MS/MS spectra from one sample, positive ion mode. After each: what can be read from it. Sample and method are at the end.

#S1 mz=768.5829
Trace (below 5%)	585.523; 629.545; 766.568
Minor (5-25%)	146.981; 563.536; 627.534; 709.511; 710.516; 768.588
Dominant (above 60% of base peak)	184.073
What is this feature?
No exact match. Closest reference: PC 36:1 ([M+Na]+ 810.5983), shifted by -42.0106 (-C2H2O). So [M+Na]+ of C42H84NO7P. The link is tentative. Eluted at 9.6 min.
Assigned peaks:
- 768.588: precursor
- 709.511: C39H75NaO7P+
- 627.534: C41H71O4+
- 146.981: C2H5NaO4P+

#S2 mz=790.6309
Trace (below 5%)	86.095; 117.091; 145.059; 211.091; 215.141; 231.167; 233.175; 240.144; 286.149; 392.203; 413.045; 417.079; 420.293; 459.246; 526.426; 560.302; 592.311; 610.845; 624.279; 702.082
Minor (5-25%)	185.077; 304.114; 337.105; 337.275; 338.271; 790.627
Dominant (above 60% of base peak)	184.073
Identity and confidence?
Fragments are those of a phosphatidylcholine. Mass fits PC 36:0, C44H88NO8P, as [M+H]+. Sum composition; the individual chains are not resolved. Eluted at 6.4 min.
Assigned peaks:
- 790.627: precursor
- 304.114: C9H23NO8P+

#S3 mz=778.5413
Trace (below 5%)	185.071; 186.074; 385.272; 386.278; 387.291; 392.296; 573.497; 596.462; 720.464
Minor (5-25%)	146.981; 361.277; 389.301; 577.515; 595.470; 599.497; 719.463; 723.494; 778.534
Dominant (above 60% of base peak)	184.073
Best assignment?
Lipid PC 36:6 (C44H76NO8P, [M+H]+); chains and positions are not fixed. Eluted at 9.6 min.
Assigned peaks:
- 778.534: precursor
- 723.494: C41H72O8P+
- 719.463: C41H68O8P+

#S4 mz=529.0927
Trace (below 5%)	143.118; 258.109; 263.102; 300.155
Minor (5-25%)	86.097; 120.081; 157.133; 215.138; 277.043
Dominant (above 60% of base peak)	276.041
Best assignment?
Likely formula C10H11N3O3S ([2M+Na]+, ion C20H22N6NaO6S2+). Likely class: Benzene and substituted derivatives. This ion alone may not settle the call. Eluted at 3.7 min.
Assigned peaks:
- 157.133: C8H17N2O+
- 120.081: C8H10N+
- 86.097: C5H12N+

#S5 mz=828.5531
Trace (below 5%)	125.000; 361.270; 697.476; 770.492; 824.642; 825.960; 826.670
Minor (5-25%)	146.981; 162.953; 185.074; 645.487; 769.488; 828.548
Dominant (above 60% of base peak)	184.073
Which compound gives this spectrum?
Lipid PC 40:9 (C48H78NO8P, [M+H]+); chains and positions are not fixed. Eluted at 9.0 min.
Assigned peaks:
- 828.548: precursor
- 697.476: C39H70O8P+
- 645.487: C43H65O4+

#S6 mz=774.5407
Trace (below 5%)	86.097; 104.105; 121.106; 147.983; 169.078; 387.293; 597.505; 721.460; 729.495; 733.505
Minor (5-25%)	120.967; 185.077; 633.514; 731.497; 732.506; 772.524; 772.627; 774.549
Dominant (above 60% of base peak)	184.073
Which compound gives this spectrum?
The ion is C45H77NO7P+. Eluted at 12.8 min.
Assigned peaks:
- 774.549: precursor
- 731.497: C43H72O7P+

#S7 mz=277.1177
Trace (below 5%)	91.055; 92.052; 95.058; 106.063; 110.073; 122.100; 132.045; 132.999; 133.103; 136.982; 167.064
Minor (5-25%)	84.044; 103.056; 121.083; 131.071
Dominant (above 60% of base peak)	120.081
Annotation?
Likely formula C14H16N2O4 ([M+H]+, ion C14H17N2O4+). Eluted at 3.3 min.
Assigned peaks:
- 131.071: C6H11O3+
- 120.081: C8H10N+
- 84.044: C4H6NO+

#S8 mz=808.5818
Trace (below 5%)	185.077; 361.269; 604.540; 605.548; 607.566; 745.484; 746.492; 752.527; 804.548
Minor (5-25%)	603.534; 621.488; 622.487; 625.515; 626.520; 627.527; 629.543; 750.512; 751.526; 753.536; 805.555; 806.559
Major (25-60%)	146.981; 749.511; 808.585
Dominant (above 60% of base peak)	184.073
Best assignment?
The ion is C44H84NNaO8P+. This ion alone may not settle the call. Eluted at 9.6 min.
Assigned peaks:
- 808.585: precursor
- 753.536: C41H79NaO8P+
- 749.511: C41H75NaO8P+
- 621.488: C41H65O4+
- 603.534: C39H71O4+
- 146.981: C2H5NaO4P+

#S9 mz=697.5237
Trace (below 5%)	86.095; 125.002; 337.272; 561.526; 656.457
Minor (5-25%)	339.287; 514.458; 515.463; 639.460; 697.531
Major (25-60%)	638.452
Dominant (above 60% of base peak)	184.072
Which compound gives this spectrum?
The ion is C37H75N2NaO6P+. Eluted at 13.2 min.
Assigned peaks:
- 697.531: precursor
- 638.452: C34H66NNaO6P+
- 514.458: C32H61NNaO2+
- 339.287: C19H40NaO3+

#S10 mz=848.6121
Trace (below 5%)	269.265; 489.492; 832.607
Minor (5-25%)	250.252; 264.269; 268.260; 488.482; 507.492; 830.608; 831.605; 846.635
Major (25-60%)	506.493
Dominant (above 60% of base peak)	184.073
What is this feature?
The ion is best explained as C49H87NO8P+. Eluted at 10.1 min.
Assigned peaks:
- 507.492: C37H63+
- 506.493: C33H64NO2+
- 488.482: C33H62NO+
- 264.269: C18H34N+
- 250.252: C17H32N+

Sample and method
Organism: Homo sapiens
MS platform: maXis
Material: sputum
Extract: ethyl acetate and methanol
Method: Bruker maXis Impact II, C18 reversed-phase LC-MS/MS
Clinical group: cystic fibrosis
Data set: Longitudinal CF Sputum Samples
